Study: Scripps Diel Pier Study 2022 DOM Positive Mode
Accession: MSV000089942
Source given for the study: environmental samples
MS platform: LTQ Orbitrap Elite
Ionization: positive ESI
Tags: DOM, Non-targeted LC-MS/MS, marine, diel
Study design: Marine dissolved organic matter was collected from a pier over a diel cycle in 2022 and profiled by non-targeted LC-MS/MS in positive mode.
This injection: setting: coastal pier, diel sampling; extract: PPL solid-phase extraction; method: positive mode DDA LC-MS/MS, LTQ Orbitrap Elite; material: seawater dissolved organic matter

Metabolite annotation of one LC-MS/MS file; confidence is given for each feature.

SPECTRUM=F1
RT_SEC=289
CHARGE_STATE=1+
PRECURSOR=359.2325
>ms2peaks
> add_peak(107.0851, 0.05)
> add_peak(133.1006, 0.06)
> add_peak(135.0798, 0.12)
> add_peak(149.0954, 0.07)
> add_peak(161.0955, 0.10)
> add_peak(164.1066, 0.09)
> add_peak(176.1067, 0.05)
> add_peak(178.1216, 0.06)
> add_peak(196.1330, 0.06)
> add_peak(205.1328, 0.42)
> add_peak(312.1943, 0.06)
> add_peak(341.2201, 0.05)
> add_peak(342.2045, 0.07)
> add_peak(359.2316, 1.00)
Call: Composition C21H31N2O3+; not identified further.
Peak assignments: 107.0851: C8H11+ | 133.1006: C10H13+ | 135.0798: C9H11O+ | 149.0954: C10H13O+ | 161.0955: C11H13O+ | 164.1066: C10H14NO+ | 176.1067: C11H14NO+ | 178.1216: C11H16NO+ | 196.1330: C11H18NO2+ | 205.1328: C12H17N2O+ | 312.1943: C20H26NO2+ loss of CH5NO | 341.2201: C21H29N2O2+ loss of H2O | 342.2045: C21H28NO3+ loss of NH3 | 359.2316: C21H31N2O3+ precursor

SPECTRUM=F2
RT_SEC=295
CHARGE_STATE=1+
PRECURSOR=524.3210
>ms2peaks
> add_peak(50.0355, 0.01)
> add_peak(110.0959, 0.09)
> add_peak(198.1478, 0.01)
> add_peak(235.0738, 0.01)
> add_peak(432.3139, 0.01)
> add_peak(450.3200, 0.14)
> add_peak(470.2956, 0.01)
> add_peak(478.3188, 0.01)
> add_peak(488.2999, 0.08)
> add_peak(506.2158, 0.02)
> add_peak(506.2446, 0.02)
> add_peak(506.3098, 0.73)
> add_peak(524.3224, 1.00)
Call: Tentative composition C28H46NO8+. Class: Steroids and steroid derivatives.
Peak assignments: 110.0959: C7H12N+ | 450.3200: C26H44NO5+ loss of C2H2O3 | 488.2999: C28H42NO6+ loss of 2 H2O | 506.3098: C28H44NO7+ loss of H2O | 524.3224: C28H46NO8+ precursor

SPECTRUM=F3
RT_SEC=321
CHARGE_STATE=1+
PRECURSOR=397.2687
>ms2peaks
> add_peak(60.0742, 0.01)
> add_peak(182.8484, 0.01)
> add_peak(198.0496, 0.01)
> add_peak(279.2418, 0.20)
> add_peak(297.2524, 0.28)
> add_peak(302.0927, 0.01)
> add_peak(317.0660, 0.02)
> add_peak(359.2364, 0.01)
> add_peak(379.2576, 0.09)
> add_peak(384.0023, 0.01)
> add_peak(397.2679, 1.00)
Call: Tentative composition C21H37N2O5+.
Peak assignments: 279.2418: C17H31N2O+ | 297.2524: C17H33N2O2+ | 379.2576: C21H35N2O4+ loss of H2O | 397.2679: C21H37N2O5+ precursor

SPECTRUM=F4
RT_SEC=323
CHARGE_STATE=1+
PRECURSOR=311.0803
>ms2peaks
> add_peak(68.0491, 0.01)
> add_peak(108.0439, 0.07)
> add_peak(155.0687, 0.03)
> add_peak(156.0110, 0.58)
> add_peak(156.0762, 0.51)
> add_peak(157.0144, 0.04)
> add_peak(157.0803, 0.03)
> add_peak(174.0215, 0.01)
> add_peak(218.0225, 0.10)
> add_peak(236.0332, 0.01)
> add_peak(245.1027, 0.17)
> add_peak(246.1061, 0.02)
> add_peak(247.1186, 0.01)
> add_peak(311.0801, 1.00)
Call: Sulfadimethoxine, C12H14N4O4S, [M+H]+, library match (level 2). SMILES COc1cc(NS(=O)(=O)c2ccc(N)cc2)nc(OC)n1.
Peak assignments: 108.0439: C6H6NO+ | 155.0687: C8H11O3+ | 156.0110: C6H6NO2S+ (piece *S(=O)(=O)c1ccc(N)cc1) | 156.0762: C6H10N3O2+ (piece *Nc1cc(OC)nc(OC)n1) | 218.0225: C6H8N3O4S+ (piece *S(=O)(=O)Nc1cc(OC)nc(OC)n1) | 245.1027: C12H13N4O2+ loss of H2O2S | 247.1186: C12H15N4O2+ loss of O2S | 311.0801: C12H15N4O4S+ precursor

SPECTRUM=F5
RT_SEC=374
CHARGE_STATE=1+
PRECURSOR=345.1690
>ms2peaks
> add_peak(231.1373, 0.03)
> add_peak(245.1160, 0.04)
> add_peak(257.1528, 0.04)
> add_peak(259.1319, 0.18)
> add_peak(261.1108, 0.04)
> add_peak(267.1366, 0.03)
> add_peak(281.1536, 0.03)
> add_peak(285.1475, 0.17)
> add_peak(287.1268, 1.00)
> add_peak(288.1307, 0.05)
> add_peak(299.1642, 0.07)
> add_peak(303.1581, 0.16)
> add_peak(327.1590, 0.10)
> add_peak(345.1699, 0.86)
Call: Composition C20H25O5+; not identified further.
Peak assignments: 245.1160: C15H17O3+ | 257.1528: C17H21O2+ loss of C3H4O3 | 259.1319: C16H19O3+ loss of C4H6O2 | 261.1108: C15H17O4+ loss of C5H8O | 285.1475: C18H21O3+ loss of C2H4O2 | 287.1268: C17H19O4+ loss of C3H6O | 299.1642: C19H23O3+ loss of CH2O2 | 303.1581: C18H23O4+ loss of C2H2O | 327.1590: C20H23O4+ loss of H2O | 345.1699: C20H25O5+ precursor

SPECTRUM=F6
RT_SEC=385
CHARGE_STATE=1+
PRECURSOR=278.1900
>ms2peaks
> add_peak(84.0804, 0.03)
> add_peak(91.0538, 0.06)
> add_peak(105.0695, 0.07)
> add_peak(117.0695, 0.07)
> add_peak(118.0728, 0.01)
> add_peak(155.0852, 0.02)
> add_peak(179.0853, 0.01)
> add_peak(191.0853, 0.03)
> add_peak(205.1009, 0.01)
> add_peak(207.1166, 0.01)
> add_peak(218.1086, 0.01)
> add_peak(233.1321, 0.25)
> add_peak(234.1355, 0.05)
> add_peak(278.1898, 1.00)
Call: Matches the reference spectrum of Amitriptyline. Formula C20H23N, ion [M+H]+, structure CN(C)CCC=C1c2ccccc2CCc2ccccc21.
Peak assignments: 84.0804: C5H10N+ | 91.0538: C7H7+ benzyl/tropylium | 105.0695: C8H9+ | 117.0695: C9H9+ | 155.0852: C12H11+ | 179.0853: C14H11+ loss of C6H13N | 191.0853: C15H11+ loss of C5H13N | 205.1009: C16H13+ (piece *C=C1c2ccccc2CCc2ccccc21) | 233.1321: C18H17+ loss of C2H7N | 278.1898: C20H24N+ precursor

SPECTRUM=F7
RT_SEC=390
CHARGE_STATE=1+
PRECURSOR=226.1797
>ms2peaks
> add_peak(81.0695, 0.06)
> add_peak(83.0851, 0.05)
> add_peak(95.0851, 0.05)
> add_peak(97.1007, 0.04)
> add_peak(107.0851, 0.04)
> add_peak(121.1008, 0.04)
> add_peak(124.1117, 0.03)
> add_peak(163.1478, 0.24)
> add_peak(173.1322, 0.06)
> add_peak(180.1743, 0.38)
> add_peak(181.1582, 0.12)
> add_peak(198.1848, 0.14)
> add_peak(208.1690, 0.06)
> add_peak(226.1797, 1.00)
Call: Composition C13H24NO2+; not identified further.
Peak assignments: 81.0695: C6H9+ | 83.0851: C6H11+ | 95.0851: C7H11+ | 97.1007: C7H13+ | 107.0851: C8H11+ | 121.1008: C9H13+ | 124.1117: C8H14N+ | 163.1478: C12H19+ loss of CH5NO2 | 173.1322: C13H17+ loss of 2 H2O + NH3 | 180.1743: C12H22N+ loss of CH2O2 | 181.1582: C12H21O+ loss of CH3NO | 198.1848: C12H24NO+ loss of CO | 208.1690: C13H22NO+ loss of H2O | 226.1797: C13H24NO2+ precursor

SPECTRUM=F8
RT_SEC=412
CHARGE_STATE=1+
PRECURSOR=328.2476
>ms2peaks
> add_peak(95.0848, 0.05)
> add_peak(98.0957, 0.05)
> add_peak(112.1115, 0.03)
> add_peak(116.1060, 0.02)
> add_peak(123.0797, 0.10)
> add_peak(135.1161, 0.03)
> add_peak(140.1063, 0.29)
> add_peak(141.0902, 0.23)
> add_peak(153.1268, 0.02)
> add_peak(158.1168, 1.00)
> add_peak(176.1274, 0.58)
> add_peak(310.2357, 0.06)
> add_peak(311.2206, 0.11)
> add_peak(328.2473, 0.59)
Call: [M+H]+ of C18H33NO4; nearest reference CC(C)CC1NC(=O)CCCCCCCC(C)OC(=O)CC1O, or a close isomer.
Peak assignments: 112.1115: C7H14N+ | 116.1060: C6H14NO+ | 123.0797: C8H11O+ | 135.1161: C10H15+ | 140.1063: C8H14NO+ | 158.1168: C8H16NO2+ | 176.1274: C8H18NO3+ | 310.2357: C18H32NO3+ loss of H2O | 328.2473: C18H34NO4+ precursor

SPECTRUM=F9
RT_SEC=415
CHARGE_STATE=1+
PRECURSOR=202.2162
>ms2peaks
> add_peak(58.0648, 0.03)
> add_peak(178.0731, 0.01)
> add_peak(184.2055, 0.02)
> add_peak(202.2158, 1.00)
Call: Composition C12H28NO+; not identified further.
Ranked candidates for C12H27NO [M+H]+: 10-(dimethylamino)decan-1-ol, CN(C)CCCCCCCCCCO (in silico), p=0.07 | 1-(dimethylamino)decan-5-ol, CCCCCC(O)CCCCN(C)C, p=0.05 | other, p=0.88
Peak assignments: 58.0648: C3H8N+ | 184.2055: C12H26N+ loss of H2O | 202.2158: C12H28NO+ precursor

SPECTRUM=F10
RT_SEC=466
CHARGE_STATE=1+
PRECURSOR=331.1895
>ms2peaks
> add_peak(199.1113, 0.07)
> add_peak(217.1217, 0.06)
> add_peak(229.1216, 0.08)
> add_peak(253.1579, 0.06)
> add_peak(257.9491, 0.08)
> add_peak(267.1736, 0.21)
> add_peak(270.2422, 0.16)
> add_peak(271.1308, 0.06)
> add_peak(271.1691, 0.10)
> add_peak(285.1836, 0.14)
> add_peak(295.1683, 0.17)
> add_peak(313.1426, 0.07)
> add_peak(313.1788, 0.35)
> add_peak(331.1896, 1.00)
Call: Composition C20H27O4+; not identified further.
Peak assignments: 199.1113: C14H15O+ | 217.1217: C14H17O2+ | 229.1216: C15H17O2+ | 253.1579: C18H21O+ loss of C2H6O3 | 267.1736: C19H23O+ loss of CH2O2 + H2O | 271.1308: C17H19O3+ loss of C3H8O | 271.1691: C18H23O2+ loss of C2H4O2 | 285.1836: C19H25O2+ loss of CH2O2 | 295.1683: C20H23O2+ loss of 2 H2O | 313.1788: C20H25O3+ loss of H2O | 331.1896: C20H27O4+ precursor

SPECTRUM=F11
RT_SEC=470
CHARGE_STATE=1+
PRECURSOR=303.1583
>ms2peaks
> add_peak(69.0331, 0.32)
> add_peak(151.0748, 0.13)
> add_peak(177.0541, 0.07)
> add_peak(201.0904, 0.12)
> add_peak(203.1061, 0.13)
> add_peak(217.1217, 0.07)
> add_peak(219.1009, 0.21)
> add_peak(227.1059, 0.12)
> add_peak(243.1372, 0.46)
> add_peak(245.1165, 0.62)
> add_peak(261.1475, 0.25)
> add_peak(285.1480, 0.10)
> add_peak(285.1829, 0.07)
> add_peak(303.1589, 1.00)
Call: Composition C18H23O4+; not identified further.
Peak assignments: 69.0331: C4H5O+ | 151.0748: C9H11O2+ | 177.0541: C10H9O3+ | 201.0904: C13H13O2+ | 203.1061: C13H15O2+ | 217.1217: C14H17O2+ loss of C4H6O2 | 219.1009: C13H15O3+ loss of C5H8O | 227.1059: C15H15O2+ loss of C3H8O2 | 243.1372: C16H19O2+ loss of C2H4O2 | 245.1165: C15H17O3+ loss of C3H6O | 261.1475: C16H21O3+ loss of C2H2O | 285.1480: C18H21O3+ loss of H2O | 303.1589: C18H23O4+ precursor

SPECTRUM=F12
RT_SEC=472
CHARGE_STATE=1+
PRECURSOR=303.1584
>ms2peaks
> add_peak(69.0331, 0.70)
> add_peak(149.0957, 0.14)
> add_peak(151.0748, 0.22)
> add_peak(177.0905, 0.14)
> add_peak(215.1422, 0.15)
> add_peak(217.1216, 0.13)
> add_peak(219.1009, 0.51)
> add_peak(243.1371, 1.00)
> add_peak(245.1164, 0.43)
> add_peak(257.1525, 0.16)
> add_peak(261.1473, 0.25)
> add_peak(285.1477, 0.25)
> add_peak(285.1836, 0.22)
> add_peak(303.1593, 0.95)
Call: Composition C18H23O4+; not identified further.
Peak assignments: 69.0331: C4H5O+ | 149.0957: C10H13O+ | 151.0748: C9H11O2+ | 177.0905: C11H13O2+ | 215.1422: C15H19O+ loss of C3H4O3 | 217.1216: C14H17O2+ loss of C4H6O2 | 219.1009: C13H15O3+ loss of C5H8O | 243.1371: C16H19O2+ loss of C2H4O2 | 245.1164: C15H17O3+ loss of C3H6O | 257.1525: C17H21O2+ loss of CH2O2 | 261.1473: C16H21O3+ loss of C2H2O | 285.1477: C18H21O3+ loss of H2O | 303.1593: C18H23O4+ precursor

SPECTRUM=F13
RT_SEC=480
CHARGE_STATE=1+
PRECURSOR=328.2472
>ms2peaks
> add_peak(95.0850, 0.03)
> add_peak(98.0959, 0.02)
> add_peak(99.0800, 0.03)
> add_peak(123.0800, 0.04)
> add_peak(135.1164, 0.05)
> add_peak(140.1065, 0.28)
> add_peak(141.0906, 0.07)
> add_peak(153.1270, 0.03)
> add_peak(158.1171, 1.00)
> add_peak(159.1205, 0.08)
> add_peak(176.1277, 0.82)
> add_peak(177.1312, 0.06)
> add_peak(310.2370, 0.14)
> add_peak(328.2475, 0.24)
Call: Level 2: C18H33NO4 | [M+H]+ | CC(C)CC1NC(=O)CCCCCCCC(C)OC(=O)CC1O.
Peak assignments: 123.0800: C8H11O+ | 135.1164: C10H15+ | 140.1065: C8H14NO+ | 158.1171: C8H16NO2+ | 176.1277: C8H18NO3+ | 310.2370: C18H32NO3+ loss of H2O | 328.2475: C18H34NO4+ precursor

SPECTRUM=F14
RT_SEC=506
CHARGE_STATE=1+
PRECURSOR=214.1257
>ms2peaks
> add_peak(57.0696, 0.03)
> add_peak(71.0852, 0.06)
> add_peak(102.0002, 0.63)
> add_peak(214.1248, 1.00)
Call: C11H19NOS, seen as [M+H]+; assigned to Octhilinone, CCCCCCCCn1sccc1=O.
Ranked candidates for C11H19NOS [M+H]+: Octhilinone, CCCCCCCCn1sccc1=O, p=0.97 | other, p=0.03
Peak assignments: 57.0696: C4H9+ (piece *CCCC) | 71.0852: C5H11+ (piece *CCCCC) | 102.0002: C3H4NOS+ | 214.1248: C11H20NOS+ precursor

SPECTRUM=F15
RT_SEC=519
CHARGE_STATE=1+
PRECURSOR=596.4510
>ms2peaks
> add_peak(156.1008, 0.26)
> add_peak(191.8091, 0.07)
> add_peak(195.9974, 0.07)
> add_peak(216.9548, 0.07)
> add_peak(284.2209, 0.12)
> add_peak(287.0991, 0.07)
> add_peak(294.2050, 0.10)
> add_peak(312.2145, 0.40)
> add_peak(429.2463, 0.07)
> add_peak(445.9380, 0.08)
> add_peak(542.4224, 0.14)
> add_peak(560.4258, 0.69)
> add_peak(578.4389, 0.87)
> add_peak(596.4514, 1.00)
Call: Composition C34H62NO7+; not identified further.
Peak assignments: 156.1008: C8H14NO2+ | 284.2209: C16H30NO3+ | 294.2050: C17H28NO3+ | 312.2145: C17H30NO4+ | 560.4258: C34H58NO5+ loss of 2 H2O | 578.4389: C34H60NO6+ loss of H2O | 596.4514: C34H62NO7+ precursor

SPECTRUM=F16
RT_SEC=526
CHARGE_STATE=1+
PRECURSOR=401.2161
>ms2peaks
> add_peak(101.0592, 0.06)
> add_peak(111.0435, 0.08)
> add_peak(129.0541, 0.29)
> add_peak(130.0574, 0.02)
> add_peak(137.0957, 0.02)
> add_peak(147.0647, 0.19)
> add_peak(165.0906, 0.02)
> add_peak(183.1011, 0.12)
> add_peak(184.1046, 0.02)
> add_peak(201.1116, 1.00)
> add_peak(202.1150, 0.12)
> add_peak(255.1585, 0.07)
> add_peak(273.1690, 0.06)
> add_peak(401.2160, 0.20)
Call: Composition C20H33O8+; not identified further.
Peak assignments: 101.0592: C5H9O2+ | 111.0435: C6H7O2+ | 129.0541: C6H9O3+ | 147.0647: C6H11O4+ | 183.1011: C10H15O3+ | 201.1116: C10H17O4+ | 255.1585: C14H23O4+ | 273.1690: C14H25O5+ | 401.2160: C20H33O8+ precursor

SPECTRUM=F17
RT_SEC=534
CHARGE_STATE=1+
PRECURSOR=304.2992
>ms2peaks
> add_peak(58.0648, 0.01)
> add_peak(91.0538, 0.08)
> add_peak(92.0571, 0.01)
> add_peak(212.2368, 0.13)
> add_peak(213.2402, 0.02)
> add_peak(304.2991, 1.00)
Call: [M]+ of C21H38N: Benzododecinium, CCCCCCCCCCCC[N+](C)(C)Cc1ccccc1, or an isomer much like it.
Ranked candidates for C21H38N [M]+: Benzododecinium, CCCCCCCCCCCC[N+](C)(C)Cc1ccccc1, p=0.93 | other, p=0.07
Peak assignments: 58.0648: C3H8N+ | 91.0538: C7H7+ | 212.2368: C14H30N+ loss of C7H8 | 304.2991: C21H38N+ precursor

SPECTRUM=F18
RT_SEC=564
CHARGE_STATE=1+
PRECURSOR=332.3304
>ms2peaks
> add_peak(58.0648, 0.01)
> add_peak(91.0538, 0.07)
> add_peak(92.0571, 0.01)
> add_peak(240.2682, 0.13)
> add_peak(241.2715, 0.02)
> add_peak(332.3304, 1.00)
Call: [M]+ of C23H42N: Benzyl-dimethyl-tetradecylammonium, CCCCCCCCCCCCCC[N+](C)(C)Cc1ccccc1, or an isomer much like it. Class: Benzene and substituted derivatives.
Ranked candidates for C23H42N [M]+: Benzyl-dimethyl-tetradecylammonium, CCCCCCCCCCCCCC[N+](C)(C)Cc1ccccc1, p=0.96 | other, p=0.04
Peak assignments: 58.0648: C3H8N+ | 91.0538: C7H7+ | 240.2682: C16H34N+ loss of C7H8 | 332.3304: C23H42N+ precursor

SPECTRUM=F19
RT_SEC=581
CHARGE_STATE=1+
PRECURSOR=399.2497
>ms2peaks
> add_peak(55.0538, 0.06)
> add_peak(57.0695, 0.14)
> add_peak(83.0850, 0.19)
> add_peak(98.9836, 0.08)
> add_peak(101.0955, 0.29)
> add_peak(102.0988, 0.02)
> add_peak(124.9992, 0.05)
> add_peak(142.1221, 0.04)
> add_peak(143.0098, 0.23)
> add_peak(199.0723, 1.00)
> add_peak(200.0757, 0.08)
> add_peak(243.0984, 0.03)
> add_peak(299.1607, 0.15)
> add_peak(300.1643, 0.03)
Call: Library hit: Tri(butoxyethyl)phosphate; C18H39O7P; [M+H]+; CCCCOCCOP(=O)(OCCOCCCC)OCCOCCCC.
Peak assignments: 57.0695: C4H9+ | 83.0850: C6H11+ | 98.9836: H4O4P+ | 101.0955: C6H13O+ | 124.9992: C2H6O4P+ | 143.0098: C2H8O5P+ | 199.0723: C6H16O5P+ | 243.0984: C8H20O6P+ | 299.1607: C12H28O6P+

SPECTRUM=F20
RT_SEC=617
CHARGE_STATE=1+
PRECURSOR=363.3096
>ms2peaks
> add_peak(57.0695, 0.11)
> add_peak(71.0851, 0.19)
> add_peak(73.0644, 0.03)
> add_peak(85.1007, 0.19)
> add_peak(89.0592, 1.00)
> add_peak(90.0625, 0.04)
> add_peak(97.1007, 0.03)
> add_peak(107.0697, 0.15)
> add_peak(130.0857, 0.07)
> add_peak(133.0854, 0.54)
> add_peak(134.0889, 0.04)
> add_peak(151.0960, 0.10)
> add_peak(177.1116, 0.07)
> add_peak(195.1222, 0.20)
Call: Tentative: 3,6,9,12-Tetraoxatetracosan-1-ol (C20H42O5, [M+H]+), CCCCCCCCCCCCOCCOCCOCCOCCO, or a close isomer. Chain isomers are possible.
Peak assignments: 57.0695: C4H9+ | 71.0851: C5H11+ | 73.0644: C4H9O+ | 85.1007: C6H13+ | 97.1007: C7H13+ | 107.0697: C4H11O3+ | 151.0960: C6H15O4+ | 195.1222: C8H19O5+
